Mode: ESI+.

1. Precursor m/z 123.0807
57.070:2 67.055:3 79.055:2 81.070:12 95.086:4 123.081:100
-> The ion is C8H11O+. Observed at 236 s.
Peak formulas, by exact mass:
  57.070 = C4H9+ (C4H2O lost)
  67.055 = C5H7+ (C3H4O lost)
  79.055 = C6H7+ (C2H4O lost)
  81.070 = C6H9+ (C2H2O lost)
  95.086 = C7H11+ (CO lost)

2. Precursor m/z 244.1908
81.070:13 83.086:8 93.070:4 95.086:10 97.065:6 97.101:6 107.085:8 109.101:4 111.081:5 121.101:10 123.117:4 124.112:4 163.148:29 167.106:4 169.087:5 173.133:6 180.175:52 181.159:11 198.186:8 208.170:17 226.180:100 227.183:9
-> Likely formula C13H25NO3 ([M+H]+, ion C13H26NO3+). Likely class: Fatty Acyls. Observed at 236 s.
Structure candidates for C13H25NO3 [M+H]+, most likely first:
  21% 13-amino-13-oxotridecanoic acid, NC(=O)CCCCCCCCCCCC(=O)O (in silico)
  79% other
Peak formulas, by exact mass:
  81.070 = C6H9+ (C7H17NO3 lost)
  83.086 = C6H11+ (C7H15NO3 lost)
  93.070 = C7H9+ (C6H17NO3 lost)
  95.086 = C7H11+ (C6H15NO3 lost)
  97.065 = C6H9O+ (C7H17NO2 lost)
  97.101 = C7H13+ (C6H13NO3 lost)
  107.085 = C8H11+ (C5H15NO3 lost)
  109.101 = C8H13+ (C5H13NO3 lost)
  111.081 = C7H11O+ (C6H15NO2 lost)
  121.101 = C9H13+ (C4H13NO3 lost)
  123.117 = C9H15+ (C4H11NO3 lost)
  124.112 = C8H14N+ (C5H12O3 lost)
  163.148 = C12H19+ (CH7NO3 lost)
  173.133 = C13H17+ (H9NO3 lost)
  180.175 = C12H22N+ (CH2O2 + H2O lost)
  181.159 = C12H21O+ (CH5NO2 lost)
  198.186 = C12H24NO+ (CH2O2 lost)
  208.170 = C13H22NO+ (2 H2O lost)
  226.180 = C13H24NO2+ (H2O lost)

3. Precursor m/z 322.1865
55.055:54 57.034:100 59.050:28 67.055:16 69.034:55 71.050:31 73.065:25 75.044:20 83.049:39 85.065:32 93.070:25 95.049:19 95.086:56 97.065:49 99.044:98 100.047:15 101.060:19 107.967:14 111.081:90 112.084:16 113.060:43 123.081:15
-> Likely formula C14H24O7 ([M+NH4]+, ion C14H28NO7+). Observed at 234 s.
Structure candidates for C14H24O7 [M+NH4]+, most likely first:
  7% OCC(COCC1CO1)(COCC1CO1)COCC1CO1
  3% 1,2,4-tris(oxiran-2-ylmethoxy)pentan-3-ol, CC(OCC1CO1)C(O)C(COCC1CO1)OCC1CO1
  90% other
Peak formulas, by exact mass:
  55.055 = C4H7+
  57.034 = C3H5O+
  59.050 = C3H7O+
  67.055 = C5H7+
  69.034 = C4H5O+
  71.050 = C4H7O+
  73.065 = C4H9O+
  75.044 = C3H7O2+
  83.049 = C5H7O+
  85.065 = C5H9O+
  93.070 = C7H9+
  95.049 = C6H7O+
  95.086 = C7H11+
  97.065 = C6H9O+
  99.044 = C5H7O2+
  101.060 = C5H9O2+
  111.081 = C7H11O+
  113.060 = C6H9O2+

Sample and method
MS platform: Q Exactive
Method: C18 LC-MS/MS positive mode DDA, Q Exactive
Run type: blank
Study: phase 3 300 human teeth samples
